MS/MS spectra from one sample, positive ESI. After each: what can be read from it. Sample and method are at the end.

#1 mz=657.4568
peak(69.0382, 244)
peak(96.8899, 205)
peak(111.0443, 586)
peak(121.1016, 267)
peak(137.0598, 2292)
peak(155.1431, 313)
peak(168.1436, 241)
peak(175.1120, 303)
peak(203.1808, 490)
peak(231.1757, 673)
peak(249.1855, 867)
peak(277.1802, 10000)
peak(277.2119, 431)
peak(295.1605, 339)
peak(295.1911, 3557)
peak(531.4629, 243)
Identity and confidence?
No confident match or formula. RT 10.5 min.

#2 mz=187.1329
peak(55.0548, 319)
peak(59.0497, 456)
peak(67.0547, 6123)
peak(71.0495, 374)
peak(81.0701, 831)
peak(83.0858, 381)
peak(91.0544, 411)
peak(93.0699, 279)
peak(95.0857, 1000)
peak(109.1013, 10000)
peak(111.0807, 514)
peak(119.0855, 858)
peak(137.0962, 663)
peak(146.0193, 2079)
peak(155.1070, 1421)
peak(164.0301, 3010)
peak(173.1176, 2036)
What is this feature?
Ion C10H19O3+, likely [M+H]+ of C10H18O3; structure open. RT 10.5 min.
Structure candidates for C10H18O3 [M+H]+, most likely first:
0.33 Methyl 9-oxononanoate, COC(=O)CCCCCCCC=O
0.67 other
Annotated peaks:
173.1176 = C9H17O3+ (loss of CH2)
155.1070 = C9H15O2+ (loss of CH4O)
137.0962 = C9H13O+ (loss of CH6O2)
119.0855 = C9H11+ (loss of CH8O3)
111.0807 = C7H11O+ (loss of C3H8O2)
109.1013 = C8H13+ (loss of C2H6O3)
95.0857 = C7H11+ (loss of C3H8O3)
91.0544 = C7H7+ (loss of C3H12O3)
81.0701 = C6H9+
67.0547 = C5H7+
59.0497 = C3H7O+

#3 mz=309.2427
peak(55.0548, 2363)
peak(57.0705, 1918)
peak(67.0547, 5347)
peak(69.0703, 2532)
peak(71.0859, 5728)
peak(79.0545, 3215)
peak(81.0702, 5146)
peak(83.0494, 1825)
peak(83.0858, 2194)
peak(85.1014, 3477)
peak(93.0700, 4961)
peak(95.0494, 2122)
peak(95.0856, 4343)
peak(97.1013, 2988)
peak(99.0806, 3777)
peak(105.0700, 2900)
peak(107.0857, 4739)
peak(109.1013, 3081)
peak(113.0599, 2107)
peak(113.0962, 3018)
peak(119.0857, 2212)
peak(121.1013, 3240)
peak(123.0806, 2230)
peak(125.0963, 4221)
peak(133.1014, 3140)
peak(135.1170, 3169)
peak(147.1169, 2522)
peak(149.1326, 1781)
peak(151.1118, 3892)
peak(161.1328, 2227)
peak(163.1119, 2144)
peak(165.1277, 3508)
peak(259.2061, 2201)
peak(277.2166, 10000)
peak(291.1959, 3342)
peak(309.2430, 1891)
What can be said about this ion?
The ion is C19H33O3+. Class: Fatty Acyls. RT 10.6 min.
Annotated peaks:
309.2430 = C19H33O3+ precursor
277.2166 = C18H29O2+ (loss of CH4O)
259.2061 = C18H27O+ (loss of CH6O2)
165.1277 = C11H17O+
163.1119 = C11H15O+
161.1328 = C12H17+
151.1118 = C10H15O+
149.1326 = C11H17+
147.1169 = C11H15+
135.1170 = C10H15+
133.1014 = C10H13+
125.0963 = C8H13O+
123.0806 = C8H11O+
121.1013 = C9H13+
119.0857 = C9H11+
113.0962 = C7H13O+
113.0599 = C6H9O2+
109.1013 = C8H13+
107.0857 = C8H11+
105.0700 = C8H9+
99.0806 = C6H11O+
97.1013 = C7H13+
95.0856 = C7H11+
95.0494 = C6H7O+
93.0700 = C7H9+
85.1014 = C6H13+
83.0858 = C6H11+
83.0494 = C5H7O+
81.0702 = C6H9+
79.0545 = C6H7+
71.0859 = C5H11+
69.0703 = C5H9+
67.0547 = C5H7+
57.0705 = C4H9+
55.0548 = C4H7+

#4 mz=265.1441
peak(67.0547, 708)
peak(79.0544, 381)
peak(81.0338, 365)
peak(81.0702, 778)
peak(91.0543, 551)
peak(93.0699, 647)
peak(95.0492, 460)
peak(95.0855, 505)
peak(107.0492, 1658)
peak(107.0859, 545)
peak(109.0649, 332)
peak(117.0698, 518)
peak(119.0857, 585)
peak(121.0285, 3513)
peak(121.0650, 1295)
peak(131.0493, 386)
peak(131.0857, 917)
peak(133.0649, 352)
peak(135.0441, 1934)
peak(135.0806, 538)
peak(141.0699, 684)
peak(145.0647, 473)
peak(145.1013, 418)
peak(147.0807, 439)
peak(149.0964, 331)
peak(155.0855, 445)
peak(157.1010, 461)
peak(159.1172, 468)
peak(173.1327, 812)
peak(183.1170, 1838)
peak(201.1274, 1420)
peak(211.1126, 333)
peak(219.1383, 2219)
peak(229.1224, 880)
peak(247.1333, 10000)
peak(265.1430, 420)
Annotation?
The ion is C15H21O4+. RT 10.6 min.
Annotated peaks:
265.1430 = C15H21O4+ precursor
247.1333 = C15H19O3+ (loss of H2O)
229.1224 = C15H17O2+ (loss of 2 H2O)
219.1383 = C14H19O2+ (loss of CH2O2)
201.1274 = C14H17O+ (loss of CH2O2 + H2O)
183.1170 = C14H15+ (loss of CH6O4)
173.1327 = C13H17+ (loss of C2H4O4)
159.1172 = C12H15+
157.1010 = C12H13+
155.0855 = C12H11+
147.0807 = C10H11O+
145.1013 = C11H13+
145.0647 = C10H9O+
141.0699 = C11H9+
135.0806 = C9H11O+
135.0441 = C8H7O2+
131.0857 = C10H11+
121.0650 = C8H9O+
121.0285 = C7H5O2+
119.0857 = C9H11+
117.0698 = C9H9+
107.0859 = C8H11+
107.0492 = C7H7O+
95.0855 = C7H11+
95.0492 = C6H7O+
93.0699 = C7H9+
91.0543 = C7H7+
81.0702 = C6H9+
67.0547 = C5H7+

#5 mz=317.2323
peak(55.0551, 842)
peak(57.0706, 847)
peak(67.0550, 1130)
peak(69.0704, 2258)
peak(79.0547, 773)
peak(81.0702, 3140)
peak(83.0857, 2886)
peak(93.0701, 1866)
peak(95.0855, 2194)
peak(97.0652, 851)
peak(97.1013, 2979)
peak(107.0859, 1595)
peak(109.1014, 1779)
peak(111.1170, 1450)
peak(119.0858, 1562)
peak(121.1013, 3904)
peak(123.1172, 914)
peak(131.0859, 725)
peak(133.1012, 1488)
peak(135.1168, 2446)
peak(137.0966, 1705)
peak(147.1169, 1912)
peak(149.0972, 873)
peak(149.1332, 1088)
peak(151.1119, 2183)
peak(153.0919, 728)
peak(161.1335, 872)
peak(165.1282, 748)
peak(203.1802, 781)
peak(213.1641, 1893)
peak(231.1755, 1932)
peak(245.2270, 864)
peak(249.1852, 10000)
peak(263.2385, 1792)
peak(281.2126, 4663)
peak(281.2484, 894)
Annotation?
Ion C17H33O5+, likely [M+H]+ of C17H32O5; structure open. RT 10.7 min.
Annotated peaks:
281.2126 = C17H29O3+ (loss of 2 H2O)
249.1852 = C16H25O2+ (loss of CH8O3)
231.1755 = C16H23O+ (loss of CH10O4)
213.1641 = C16H21+
203.1802 = C15H23+
165.1282 = C11H17O+
161.1335 = C12H17+
153.0919 = C9H13O2+
151.1119 = C10H15O+
149.1332 = C11H17+
149.0972 = C10H13O+
147.1169 = C11H15+
137.0966 = C9H13O+
135.1168 = C10H15+
133.1012 = C10H13+
131.0859 = C10H11+
123.1172 = C9H15+
121.1013 = C9H13+
119.0858 = C9H11+
111.1170 = C8H15+
109.1014 = C8H13+
107.0859 = C8H11+
97.1013 = C7H13+
97.0652 = C6H9O+
95.0855 = C7H11+
93.0701 = C7H9+
83.0857 = C6H11+
81.0702 = C6H9+
79.0547 = C6H7+
69.0704 = C5H9+
67.0550 = C5H7+
57.0706 = C4H9+
55.0551 = C4H7+

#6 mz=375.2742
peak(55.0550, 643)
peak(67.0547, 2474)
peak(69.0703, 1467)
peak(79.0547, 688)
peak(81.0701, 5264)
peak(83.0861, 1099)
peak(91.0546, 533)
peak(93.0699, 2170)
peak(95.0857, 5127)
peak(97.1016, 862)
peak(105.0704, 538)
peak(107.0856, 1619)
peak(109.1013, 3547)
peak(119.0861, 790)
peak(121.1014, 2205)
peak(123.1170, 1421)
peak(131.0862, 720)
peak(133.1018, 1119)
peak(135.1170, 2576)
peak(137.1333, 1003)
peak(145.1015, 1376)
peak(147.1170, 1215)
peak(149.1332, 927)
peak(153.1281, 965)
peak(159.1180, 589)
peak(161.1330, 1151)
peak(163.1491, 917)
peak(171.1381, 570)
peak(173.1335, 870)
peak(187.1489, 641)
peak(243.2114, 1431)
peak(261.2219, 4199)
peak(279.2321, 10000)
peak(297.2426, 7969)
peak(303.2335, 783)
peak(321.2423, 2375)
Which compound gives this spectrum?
Ion C20H39O6+, likely [M+H]+ of C20H38O6; structure open. RT 10.8 min.
Annotated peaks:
321.2423 = C20H33O3+ (loss of 3 H2O)
303.2335 = C20H31O2+ (loss of H8O4)
297.2426 = C18H33O3+ (loss of C2H6O3)
279.2321 = C18H31O2+ (loss of C2H8O4)
261.2219 = C18H29O+
243.2114 = C18H27+
187.1489 = C14H19+
173.1335 = C13H17+
171.1381 = C10H19O2+
163.1491 = C12H19+
161.1330 = C12H17+
159.1180 = C12H15+
153.1281 = C10H17O+
149.1332 = C11H17+
147.1170 = C11H15+
145.1015 = C11H13+
137.1333 = C10H17+
135.1170 = C10H15+
133.1018 = C10H13+
131.0862 = C10H11+
123.1170 = C9H15+
121.1014 = C9H13+
119.0861 = C9H11+
109.1013 = C8H13+
107.0856 = C8H11+
105.0704 = C8H9+
97.1016 = C7H13+
95.0857 = C7H11+
93.0699 = C7H9+
91.0546 = C7H7+
83.0861 = C6H11+
81.0701 = C6H9+
79.0547 = C6H7+
69.0703 = C5H9+
67.0547 = C5H7+
55.0550 = C4H7+

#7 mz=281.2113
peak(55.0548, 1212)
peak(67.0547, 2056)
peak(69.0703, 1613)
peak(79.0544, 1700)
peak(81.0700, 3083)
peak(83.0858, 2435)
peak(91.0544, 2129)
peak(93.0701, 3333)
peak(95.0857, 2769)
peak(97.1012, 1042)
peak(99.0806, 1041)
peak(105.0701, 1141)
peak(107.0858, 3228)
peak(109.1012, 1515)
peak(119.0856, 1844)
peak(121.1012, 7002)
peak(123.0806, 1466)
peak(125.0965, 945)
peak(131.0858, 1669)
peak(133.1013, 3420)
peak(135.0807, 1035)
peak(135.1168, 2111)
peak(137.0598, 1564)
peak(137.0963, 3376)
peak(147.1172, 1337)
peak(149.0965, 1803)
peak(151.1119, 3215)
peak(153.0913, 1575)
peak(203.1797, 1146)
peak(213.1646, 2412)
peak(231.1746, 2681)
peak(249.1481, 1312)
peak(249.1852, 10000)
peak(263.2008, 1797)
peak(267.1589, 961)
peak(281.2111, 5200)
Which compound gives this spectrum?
The ion is C17H29O3+. RT 10.8 min.
Annotated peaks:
281.2111 = C17H29O3+ precursor
263.2008 = C17H27O2+ (loss of H2O)
249.1852 = C16H25O2+ (loss of CH4O)
231.1746 = C16H23O+ (loss of CH6O2)
213.1646 = C16H21+ (loss of CH8O3)
203.1797 = C15H23+ (loss of C2H6O3)
153.0913 = C9H13O2+
151.1119 = C10H15O+
149.0965 = C10H13O+
147.1172 = C11H15+
137.0963 = C9H13O+
137.0598 = C8H9O2+
135.1168 = C10H15+
135.0807 = C9H11O+
133.1013 = C10H13+
131.0858 = C10H11+
125.0965 = C8H13O+
123.0806 = C8H11O+
121.1012 = C9H13+
119.0856 = C9H11+
109.1012 = C8H13+
107.0858 = C8H11+
105.0701 = C8H9+
99.0806 = C6H11O+
97.1012 = C7H13+
95.0857 = C7H11+
93.0701 = C7H9+
91.0544 = C7H7+
83.0858 = C6H11+
81.0700 = C6H9+
79.0544 = C6H7+
69.0703 = C5H9+
67.0547 = C5H7+
55.0548 = C4H7+

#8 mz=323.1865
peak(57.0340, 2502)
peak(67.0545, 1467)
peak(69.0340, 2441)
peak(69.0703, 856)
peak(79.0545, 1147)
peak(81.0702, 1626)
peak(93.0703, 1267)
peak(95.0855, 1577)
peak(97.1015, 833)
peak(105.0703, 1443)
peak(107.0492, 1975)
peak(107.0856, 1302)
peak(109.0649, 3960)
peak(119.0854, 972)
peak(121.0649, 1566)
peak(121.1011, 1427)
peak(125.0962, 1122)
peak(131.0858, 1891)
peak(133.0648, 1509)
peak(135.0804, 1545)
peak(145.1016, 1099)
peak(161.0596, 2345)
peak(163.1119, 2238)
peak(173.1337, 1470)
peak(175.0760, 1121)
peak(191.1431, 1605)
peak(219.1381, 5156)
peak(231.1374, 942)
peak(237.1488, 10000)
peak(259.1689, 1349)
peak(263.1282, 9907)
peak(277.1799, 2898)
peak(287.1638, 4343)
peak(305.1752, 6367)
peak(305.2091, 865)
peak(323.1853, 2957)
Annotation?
The ion is C18H27O5+. RT 10.8 min.
Annotated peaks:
323.1853 = C18H27O5+ precursor
305.1752 = C18H25O4+ (loss of H2O)
287.1638 = C18H23O3+ (loss of 2 H2O)
277.1799 = C17H25O3+ (loss of CH2O2)
263.1282 = C15H19O4+ (loss of C3H8O)
259.1689 = C17H23O2+ (loss of CH2O2 + H2O)
237.1488 = C14H21O3+ (loss of C4H6O2)
231.1374 = C15H19O2+ (loss of C3H8O3)
219.1381 = C14H19O2+
191.1431 = C13H19O+
175.0760 = C11H11O2+
173.1337 = C13H17+
163.1119 = C11H15O+
161.0596 = C10H9O2+
145.1016 = C11H13+
135.0804 = C9H11O+
133.0648 = C9H9O+
131.0858 = C10H11+
125.0962 = C8H13O+
121.1011 = C9H13+
121.0649 = C8H9O+
119.0854 = C9H11+
109.0649 = C7H9O+
107.0856 = C8H11+
107.0492 = C7H7O+
105.0703 = C8H9+
97.1015 = C7H13+
95.0855 = C7H11+
93.0703 = C7H9+
81.0702 = C6H9+
79.0545 = C6H7+
69.0703 = C5H9+
69.0340 = C4H5O+
67.0545 = C5H7+
57.0340 = C3H5O+

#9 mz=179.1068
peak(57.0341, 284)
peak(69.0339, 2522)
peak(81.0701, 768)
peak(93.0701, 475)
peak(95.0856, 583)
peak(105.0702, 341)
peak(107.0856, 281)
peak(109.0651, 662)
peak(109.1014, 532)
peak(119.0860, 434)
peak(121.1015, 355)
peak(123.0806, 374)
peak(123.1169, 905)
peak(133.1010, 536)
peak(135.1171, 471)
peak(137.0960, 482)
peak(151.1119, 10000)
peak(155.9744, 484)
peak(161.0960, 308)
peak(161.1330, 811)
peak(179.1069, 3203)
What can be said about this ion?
The ion is C11H15O2+. RT 10.9 min.
Annotated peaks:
179.1069 = C11H15O2+ precursor
151.1119 = C10H15O+ (loss of CO)
137.0960 = C9H13O+ (loss of C2H2O)
135.1171 = C10H15+ (loss of CO2)
133.1010 = C10H13+ (loss of CH2O2)
123.1169 = C9H15+ (loss of C2O2)
119.0860 = C9H11+ (loss of C2H4O2)
109.1014 = C8H13+ (loss of C3H2O2)
109.0651 = C7H9O+ (loss of C4H6O)
95.0856 = C7H11+ (loss of C4H4O2)
93.0701 = C7H9+ (loss of C4H6O2)
81.0701 = C6H9+ (loss of C5H6O2)
69.0339 = C4H5O+

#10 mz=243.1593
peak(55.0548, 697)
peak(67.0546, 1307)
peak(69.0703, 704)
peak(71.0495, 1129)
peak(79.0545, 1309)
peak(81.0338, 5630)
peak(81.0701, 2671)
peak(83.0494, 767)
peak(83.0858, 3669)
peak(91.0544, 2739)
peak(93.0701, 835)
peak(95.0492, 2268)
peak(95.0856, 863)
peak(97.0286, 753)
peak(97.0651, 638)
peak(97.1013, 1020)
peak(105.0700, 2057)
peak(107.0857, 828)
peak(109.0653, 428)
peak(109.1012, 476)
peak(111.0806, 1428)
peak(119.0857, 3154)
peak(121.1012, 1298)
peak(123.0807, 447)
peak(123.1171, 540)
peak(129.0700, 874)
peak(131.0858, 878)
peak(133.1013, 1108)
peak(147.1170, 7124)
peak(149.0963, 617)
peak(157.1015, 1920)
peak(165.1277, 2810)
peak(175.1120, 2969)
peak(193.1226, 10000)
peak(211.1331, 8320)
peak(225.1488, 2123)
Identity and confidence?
Ion C13H23O4+, likely [M+H]+ of C13H22O4; structure open. RT 10.9 min.
Annotated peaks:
225.1488 = C13H21O3+ (loss of H2O)
211.1331 = C12H19O3+ (loss of CH4O)
193.1226 = C12H17O2+ (loss of CH6O2)
175.1120 = C12H15O+ (loss of CH8O3)
165.1277 = C11H17O+ (loss of C2H6O3)
157.1015 = C12H13+ (loss of CH10O4)
149.0963 = C10H13O+ (loss of C3H10O3)
147.1170 = C11H15+ (loss of C2H8O4)
133.1013 = C10H13+
131.0858 = C10H11+
129.0700 = C10H9+
123.1171 = C9H15+
123.0807 = C8H11O+
121.1012 = C9H13+
119.0857 = C9H11+
111.0806 = C7H11O+
109.1012 = C8H13+
109.0653 = C7H9O+
107.0857 = C8H11+
105.0700 = C8H9+
97.1013 = C7H13+
97.0651 = C6H9O+
97.0286 = C5H5O2+
95.0856 = C7H11+
95.0492 = C6H7O+
93.0701 = C7H9+
91.0544 = C7H7+
83.0858 = C6H11+
83.0494 = C5H7O+
81.0701 = C6H9+
81.0338 = C5H5O+
79.0545 = C6H7+
71.0495 = C4H7O+
69.0703 = C5H9+
67.0546 = C5H7+
55.0548 = C4H7+

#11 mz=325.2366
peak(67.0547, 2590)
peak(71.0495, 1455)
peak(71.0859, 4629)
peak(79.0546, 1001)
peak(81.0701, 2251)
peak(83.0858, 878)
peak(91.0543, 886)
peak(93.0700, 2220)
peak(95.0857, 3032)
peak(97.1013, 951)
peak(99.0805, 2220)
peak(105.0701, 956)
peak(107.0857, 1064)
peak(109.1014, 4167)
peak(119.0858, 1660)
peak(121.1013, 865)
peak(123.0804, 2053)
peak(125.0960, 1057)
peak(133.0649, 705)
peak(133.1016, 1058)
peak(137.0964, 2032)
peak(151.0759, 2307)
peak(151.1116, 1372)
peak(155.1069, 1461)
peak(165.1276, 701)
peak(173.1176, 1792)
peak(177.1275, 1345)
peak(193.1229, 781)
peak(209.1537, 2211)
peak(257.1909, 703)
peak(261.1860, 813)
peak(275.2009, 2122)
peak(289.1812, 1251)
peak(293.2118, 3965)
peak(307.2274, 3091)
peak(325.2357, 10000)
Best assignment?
No confident match or formula. RT 10.9 min.

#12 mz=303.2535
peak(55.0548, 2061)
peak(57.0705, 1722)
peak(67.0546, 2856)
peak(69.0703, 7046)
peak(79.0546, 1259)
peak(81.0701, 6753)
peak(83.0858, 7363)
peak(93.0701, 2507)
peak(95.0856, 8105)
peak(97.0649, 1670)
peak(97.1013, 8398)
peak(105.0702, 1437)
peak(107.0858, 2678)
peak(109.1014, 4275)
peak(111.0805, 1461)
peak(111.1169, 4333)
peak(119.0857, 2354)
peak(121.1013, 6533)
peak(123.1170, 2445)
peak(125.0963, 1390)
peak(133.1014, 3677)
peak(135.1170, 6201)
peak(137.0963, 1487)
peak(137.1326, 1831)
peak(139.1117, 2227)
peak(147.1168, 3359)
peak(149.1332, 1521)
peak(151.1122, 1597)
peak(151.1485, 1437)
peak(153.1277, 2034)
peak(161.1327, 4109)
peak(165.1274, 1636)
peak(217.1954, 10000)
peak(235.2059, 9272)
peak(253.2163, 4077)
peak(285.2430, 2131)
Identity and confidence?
Level 3: related to the [M+H]+ ion of Nephrosteranic acid, CCCCCCCCCCCC1OC(=O)C(C)C1C(=O)O, with +H4 (+4.0313 Da). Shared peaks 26, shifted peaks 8. So [M+H]+ of C17H34O4. Treat the relationship as a lead only. RT 10.9 min.
Annotated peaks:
285.2430 = C17H33O3+ (loss of H2O)
235.2059 = C16H27O+ (loss of CH8O3)
217.1954 = C16H25+ (loss of CH10O4)
161.1327 = C12H17+
151.1485 = C11H19+
151.1122 = C10H15O+
149.1332 = C11H17+
147.1168 = C11H15+
137.1326 = C10H17+
137.0963 = C9H13O+
135.1170 = C10H15+
133.1014 = C10H13+
123.1170 = C9H15+
121.1013 = C9H13+
119.0857 = C9H11+
111.1169 = C8H15+
111.0805 = C7H11O+
109.1014 = C8H13+
107.0858 = C8H11+
105.0702 = C8H9+
97.1013 = C7H13+
97.0649 = C6H9O+
95.0856 = C7H11+
93.0701 = C7H9+
83.0858 = C6H11+
81.0701 = C6H9+
79.0546 = C6H7+
69.0703 = C5H9+
67.0546 = C5H7+
57.0705 = C4H9+
55.0548 = C4H7+

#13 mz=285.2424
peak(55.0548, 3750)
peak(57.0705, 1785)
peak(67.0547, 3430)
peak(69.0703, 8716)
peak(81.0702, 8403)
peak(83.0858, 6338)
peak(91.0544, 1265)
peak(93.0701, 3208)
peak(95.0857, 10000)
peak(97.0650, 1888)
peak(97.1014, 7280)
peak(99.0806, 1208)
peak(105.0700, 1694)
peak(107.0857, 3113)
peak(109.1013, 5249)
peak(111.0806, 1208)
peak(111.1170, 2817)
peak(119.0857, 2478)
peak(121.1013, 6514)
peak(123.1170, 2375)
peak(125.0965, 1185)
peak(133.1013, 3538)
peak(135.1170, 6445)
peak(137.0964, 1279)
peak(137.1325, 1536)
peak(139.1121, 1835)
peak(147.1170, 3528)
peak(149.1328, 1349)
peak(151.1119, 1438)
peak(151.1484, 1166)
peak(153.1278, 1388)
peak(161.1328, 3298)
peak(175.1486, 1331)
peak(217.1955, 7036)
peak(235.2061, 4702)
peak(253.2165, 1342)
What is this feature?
The ion is C17H33O3+. Class: Fatty Acyls. Co-elutes with scan 12, which gives this ion as a fragment: possibly formed in the source. RT 10.9 min.
Annotated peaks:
253.2165 = C16H29O2+ (loss of CH4O)
235.2061 = C16H27O+ (loss of CH6O2)
217.1955 = C16H25+ (loss of CH8O3)
153.1278 = C10H17O+
151.1484 = C11H19+
151.1119 = C10H15O+
149.1328 = C11H17+
147.1170 = C11H15+
139.1121 = C9H15O+
137.1325 = C10H17+
137.0964 = C9H13O+
135.1170 = C10H15+
133.1013 = C10H13+
125.0965 = C8H13O+
123.1170 = C9H15+
121.1013 = C9H13+
119.0857 = C9H11+
111.1170 = C8H15+
111.0806 = C7H11O+
109.1013 = C8H13+
107.0857 = C8H11+
105.0700 = C8H9+
99.0806 = C6H11O+
97.1014 = C7H13+
97.0650 = C6H9O+
95.0857 = C7H11+
93.0701 = C7H9+
91.0544 = C7H7+
83.0858 = C6H11+
81.0702 = C6H9+
69.0703 = C5H9+
67.0547 = C5H7+
57.0705 = C4H9+
55.0548 = C4H7+

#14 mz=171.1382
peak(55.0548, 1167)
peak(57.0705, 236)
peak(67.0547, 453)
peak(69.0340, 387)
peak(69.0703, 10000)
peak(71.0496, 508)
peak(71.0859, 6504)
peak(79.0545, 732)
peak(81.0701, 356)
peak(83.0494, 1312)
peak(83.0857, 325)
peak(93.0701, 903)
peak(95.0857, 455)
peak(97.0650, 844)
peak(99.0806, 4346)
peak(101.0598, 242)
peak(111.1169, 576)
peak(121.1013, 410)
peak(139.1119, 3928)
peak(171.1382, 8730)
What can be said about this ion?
The ion is C10H19O2+. RT 11.0 min.
Annotated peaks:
171.1382 = C10H19O2+ precursor
139.1119 = C9H15O+ (loss of CH4O)
121.1013 = C9H13+ (loss of CH6O2)
111.1169 = C8H15+ (loss of C2H4O2)
99.0806 = C6H11O+ (loss of C4H8O)
97.0650 = C6H9O+ (loss of C4H10O)
95.0857 = C7H11+ (loss of C3H8O2)
93.0701 = C7H9+ (loss of C3H10O2)
83.0494 = C5H7O+ (loss of C5H12O)
79.0545 = C6H7+ (loss of C4H12O2)
71.0859 = C5H11+
71.0496 = C4H7O+
69.0703 = C5H9+
67.0547 = C5H7+
55.0548 = C4H7+

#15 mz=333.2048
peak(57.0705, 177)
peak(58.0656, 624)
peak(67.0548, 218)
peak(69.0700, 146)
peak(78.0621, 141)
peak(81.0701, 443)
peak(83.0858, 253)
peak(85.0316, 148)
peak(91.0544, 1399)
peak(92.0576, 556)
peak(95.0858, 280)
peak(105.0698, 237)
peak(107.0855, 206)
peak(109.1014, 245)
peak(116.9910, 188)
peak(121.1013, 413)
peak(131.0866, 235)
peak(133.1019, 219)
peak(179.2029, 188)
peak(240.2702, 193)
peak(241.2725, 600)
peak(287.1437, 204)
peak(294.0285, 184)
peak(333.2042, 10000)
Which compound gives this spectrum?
The ion is C18H30NaO4+. Another ion of the same compound would help confirm this. RT 11.0 min.
Annotated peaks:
333.2042 = C18H30NaO4+ precursor
133.1019 = C10H13+
131.0866 = C10H11+
121.1013 = C9H13+
109.1014 = C8H13+
107.0855 = C8H11+
105.0698 = C8H9+
95.0858 = C7H11+
91.0544 = C7H7+
83.0858 = C6H11+
81.0701 = C6H9+
69.0700 = C5H9+
67.0548 = C5H7+
57.0705 = C4H9+

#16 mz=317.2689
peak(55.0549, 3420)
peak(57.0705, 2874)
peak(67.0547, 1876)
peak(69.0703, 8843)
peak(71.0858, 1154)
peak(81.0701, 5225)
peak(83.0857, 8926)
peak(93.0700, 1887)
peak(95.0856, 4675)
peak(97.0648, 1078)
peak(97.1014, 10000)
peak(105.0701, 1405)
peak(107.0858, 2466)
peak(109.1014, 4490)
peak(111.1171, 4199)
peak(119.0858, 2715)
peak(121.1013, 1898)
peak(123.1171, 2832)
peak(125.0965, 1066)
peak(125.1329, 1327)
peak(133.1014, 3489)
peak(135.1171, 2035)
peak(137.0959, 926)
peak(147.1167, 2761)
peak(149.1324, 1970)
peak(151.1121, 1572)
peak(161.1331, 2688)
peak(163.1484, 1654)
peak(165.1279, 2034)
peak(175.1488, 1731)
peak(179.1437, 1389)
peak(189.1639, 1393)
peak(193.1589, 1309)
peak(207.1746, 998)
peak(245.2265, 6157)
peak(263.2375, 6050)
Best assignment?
Ion C18H37O4+, likely [M+H]+ of C18H36O4; structure open. Class: Fatty Acyls. RT 11.0 min.
Annotated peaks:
263.2375 = C18H31O+ (loss of 3 H2O)
245.2265 = C18H29+ (loss of H8O4)
165.1279 = C11H17O+
163.1484 = C12H19+
161.1331 = C12H17+
151.1121 = C10H15O+
149.1324 = C11H17+
147.1167 = C11H15+
137.0959 = C9H13O+
135.1171 = C10H15+
133.1014 = C10H13+
125.1329 = C9H17+
125.0965 = C8H13O+
123.1171 = C9H15+
121.1013 = C9H13+
119.0858 = C9H11+
111.1171 = C8H15+
109.1014 = C8H13+
107.0858 = C8H11+
105.0701 = C8H9+
97.1014 = C7H13+
97.0648 = C6H9O+
95.0856 = C7H11+
93.0700 = C7H9+
83.0857 = C6H11+
81.0701 = C6H9+
71.0858 = C5H11+
69.0703 = C5H9+
67.0547 = C5H7+
57.0705 = C4H9+
55.0549 = C4H7+

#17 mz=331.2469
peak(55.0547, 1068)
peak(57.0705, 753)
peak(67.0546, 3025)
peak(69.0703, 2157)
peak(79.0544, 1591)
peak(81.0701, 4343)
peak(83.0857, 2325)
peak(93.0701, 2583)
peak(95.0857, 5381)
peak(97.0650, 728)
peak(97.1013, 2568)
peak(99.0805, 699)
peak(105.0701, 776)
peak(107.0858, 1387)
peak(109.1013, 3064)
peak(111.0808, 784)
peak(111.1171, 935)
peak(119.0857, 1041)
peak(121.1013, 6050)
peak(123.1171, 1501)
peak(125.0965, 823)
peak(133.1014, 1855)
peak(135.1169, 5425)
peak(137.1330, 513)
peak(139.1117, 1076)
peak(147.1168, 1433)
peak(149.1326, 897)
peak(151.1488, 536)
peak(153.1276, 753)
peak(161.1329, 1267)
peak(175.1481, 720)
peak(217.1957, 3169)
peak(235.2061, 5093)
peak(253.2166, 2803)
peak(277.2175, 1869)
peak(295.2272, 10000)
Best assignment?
Ion C18H35O5+, likely [M+H]+ of C18H34O5; structure open. RT 11.1 min.
Annotated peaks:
295.2272 = C18H31O3+ (loss of 2 H2O)
277.2175 = C18H29O2+ (loss of 3 H2O)
253.2166 = C16H29O2+ (loss of C2H6O3)
235.2061 = C16H27O+ (loss of C2H8O4)
217.1957 = C16H25+
175.1481 = C13H19+
161.1329 = C12H17+
153.1276 = C10H17O+
151.1488 = C11H19+
149.1326 = C11H17+
147.1168 = C11H15+
139.1117 = C9H15O+
137.1330 = C10H17+
135.1169 = C10H15+
133.1014 = C10H13+
125.0965 = C8H13O+
123.1171 = C9H15+
121.1013 = C9H13+
119.0857 = C9H11+
111.1171 = C8H15+
111.0808 = C7H11O+
109.1013 = C8H13+
107.0858 = C8H11+
105.0701 = C8H9+
99.0805 = C6H11O+
97.1013 = C7H13+
97.0650 = C6H9O+
95.0857 = C7H11+
93.0701 = C7H9+
83.0857 = C6H11+
81.0701 = C6H9+
79.0544 = C6H7+
69.0703 = C5H9+
67.0546 = C5H7+
57.0705 = C4H9+
55.0547 = C4H7+

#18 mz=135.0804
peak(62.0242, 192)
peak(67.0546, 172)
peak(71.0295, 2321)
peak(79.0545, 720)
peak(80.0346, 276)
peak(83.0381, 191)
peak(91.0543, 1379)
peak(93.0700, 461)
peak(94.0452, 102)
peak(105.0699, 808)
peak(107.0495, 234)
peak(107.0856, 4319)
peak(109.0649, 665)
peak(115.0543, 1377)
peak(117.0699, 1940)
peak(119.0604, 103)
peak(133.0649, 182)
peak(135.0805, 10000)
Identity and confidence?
The ion is C9H11O+. RT 11.1 min.
Annotated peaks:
135.0805 = C9H11O+ precursor
117.0699 = C9H9+ (loss of H2O)
109.0649 = C7H9O+ (loss of C2H2)
107.0856 = C8H11+ (loss of CO)
107.0495 = C7H7O+ (loss of C2H4)
105.0699 = C8H9+ (loss of CH2O)
93.0700 = C7H9+ (loss of C2H2O)
91.0543 = C7H7+ (loss of C2H4O)
79.0545 = C6H7+ (loss of C3H4O)

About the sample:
Source given for the study: 818|Bacteroides thetaiotaomicron
Acquired on: Q Exactive
Preparation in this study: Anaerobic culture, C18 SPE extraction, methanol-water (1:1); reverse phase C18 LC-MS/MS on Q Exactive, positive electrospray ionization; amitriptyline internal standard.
Treatment: Pickles extract
Time: 72 h
Method: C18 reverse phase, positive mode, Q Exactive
Extract: C18 SPE, methanol-water (1:1)
Medium: PSB
Project: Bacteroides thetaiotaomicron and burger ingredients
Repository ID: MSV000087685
